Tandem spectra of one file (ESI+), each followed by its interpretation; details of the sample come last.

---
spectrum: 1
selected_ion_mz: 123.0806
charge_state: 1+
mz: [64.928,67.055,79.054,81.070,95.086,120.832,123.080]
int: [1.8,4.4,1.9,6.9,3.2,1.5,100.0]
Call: Composition C8H11O+; not identified further. Retention 4.9 min.
Assigned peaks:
  m/z 67.055 C5H7+
  m/z 79.054 C6H7+
  m/z 81.070 C6H9+
  m/z 95.086 C7H11+
  m/z 123.080 C8H11O+ (precursor)

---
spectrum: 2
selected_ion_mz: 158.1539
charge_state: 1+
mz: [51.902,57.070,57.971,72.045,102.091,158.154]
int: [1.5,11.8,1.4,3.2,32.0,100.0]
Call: Likely formula C9H19NO ([M+H]+, ion C9H20NO+). Retention 10.1 min.
Assigned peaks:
  m/z 57.070 C4H9+
  m/z 72.045 C3H6NO+
  m/z 102.091 C5H12NO+
  m/z 158.154 C9H20NO+ (precursor)
Chance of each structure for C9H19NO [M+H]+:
  N,N-dibutylformamide, CCCCN(C=O)CCCC: 0.42
  N-tert-butyl-2,2-dimethylpropanamide, CC(C)(C)NC(=O)C(C)(C)C: 0.08
  not listed: 0.50

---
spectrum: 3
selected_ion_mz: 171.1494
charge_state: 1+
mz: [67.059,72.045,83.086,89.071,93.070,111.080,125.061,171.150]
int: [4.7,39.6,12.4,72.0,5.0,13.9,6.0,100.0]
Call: Likely formula C9H18N2O ([M+H]+, ion C9H19N2O+). Retention 11.1 min.
Assigned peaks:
  m/z 72.045 C3H6NO+
  m/z 83.086 C6H11+
  m/z 89.071 C3H9N2O+
  m/z 93.070 C7H9+
  m/z 111.080 C7H11O+
  m/z 171.150 C9H19N2O+ (precursor)
Chance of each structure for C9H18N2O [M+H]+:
  3-Cyclohexyl-1,1-dimethylurea, CN(C)C(=O)NC1CCCCC1: 0.14
  not listed: 0.86

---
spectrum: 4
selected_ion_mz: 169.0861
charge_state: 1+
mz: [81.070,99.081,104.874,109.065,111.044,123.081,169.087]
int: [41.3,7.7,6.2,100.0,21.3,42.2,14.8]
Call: Likely formula C9H12O3 ([M+H]+, ion C9H13O3+). Retention 9.6 min.
Assigned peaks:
  m/z 81.070 C6H9+
  m/z 99.081 C6H11O+
  m/z 109.065 C7H9O+
  m/z 111.044 C6H7O2+
  m/z 123.081 C8H11O+
  m/z 169.087 C9H13O3+ (precursor)
Chance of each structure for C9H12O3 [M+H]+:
  3-methyl-2-(3-oxobutyl)-2H-furan-5-one, CC(=O)CCC1OC(=O)C=C1C: 0.40
  3,5-dimethyl-5-(2-oxopropyl)furan-2-one, CC(=O)CC1(C)C=C(C)C(=O)O1: 0.10
  CC(=O)CCC1=C(C)COC1=O (in silico): 0.05
  not listed: 0.45

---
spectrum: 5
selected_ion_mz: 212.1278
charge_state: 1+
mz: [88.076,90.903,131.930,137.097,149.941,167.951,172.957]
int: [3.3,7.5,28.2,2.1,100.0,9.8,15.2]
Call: Not annotated. Retention 11.8 min.

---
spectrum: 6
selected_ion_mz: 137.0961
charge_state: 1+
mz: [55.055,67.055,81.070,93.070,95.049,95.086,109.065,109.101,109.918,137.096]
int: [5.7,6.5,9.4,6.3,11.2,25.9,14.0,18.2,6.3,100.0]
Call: Composition C9H13O+; not identified further. Retention 10.4 min.
Assigned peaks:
  m/z 55.055 C4H7+
  m/z 67.055 C5H7+
  m/z 81.070 C6H9+
  m/z 93.070 C7H9+
  m/z 95.049 C6H7O+
  m/z 95.086 C7H11+
  m/z 109.065 C7H9O+
  m/z 109.101 C8H13+
  m/z 137.096 C9H13O+ (precursor)
Chance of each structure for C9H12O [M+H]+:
  4-Ethyl-2-methylphenol, CCc1ccc(O)c(C)c1: 0.05
  2-Ethyl-6-methylphenol, CCc1cccc(C)c1O: 0.04
  Cc1ccc(C(C)O)cc1: 0.04
  2-Ethyl-4-methylphenol, CCc1cc(C)ccc1O: 0.03
  not listed: 0.84

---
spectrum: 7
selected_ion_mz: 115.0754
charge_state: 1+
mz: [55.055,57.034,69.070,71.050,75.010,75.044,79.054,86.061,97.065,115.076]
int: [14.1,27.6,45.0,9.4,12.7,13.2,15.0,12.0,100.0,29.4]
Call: Likely formula C6H10O2 ([M+H]+, ion C6H11O2+). Retention 11.6 min.
Assigned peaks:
  m/z 55.055 C4H7+
  m/z 57.034 C3H5O+
  m/z 69.070 C5H9+
  m/z 71.050 C4H7O+
  m/z 75.044 C3H7O2+
  m/z 79.054 C6H7+
  m/z 97.065 C6H9O+
  m/z 115.076 C6H11O2+ (precursor)
Chance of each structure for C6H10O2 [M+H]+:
  Hexane-2,5-dione, CC(=O)CCC(C)=O: 0.19
  4-hydroxyhex-4-en-2-one, CC=C(O)CC(C)=O: 0.08
  1-prop-1-en-2-yloxypropan-2-one, C=C(C)OCC(C)=O: 0.04
  not listed: 0.69

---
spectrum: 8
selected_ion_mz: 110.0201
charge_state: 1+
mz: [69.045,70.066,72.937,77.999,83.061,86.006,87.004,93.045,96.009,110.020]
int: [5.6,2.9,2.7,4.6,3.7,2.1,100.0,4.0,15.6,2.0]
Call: No annotation. Retention 11.8 min.

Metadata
Study organism: Bacteria
Acquired on: Q Exactive
Strain: JB232
Study: Cheese culture extracts 20190516
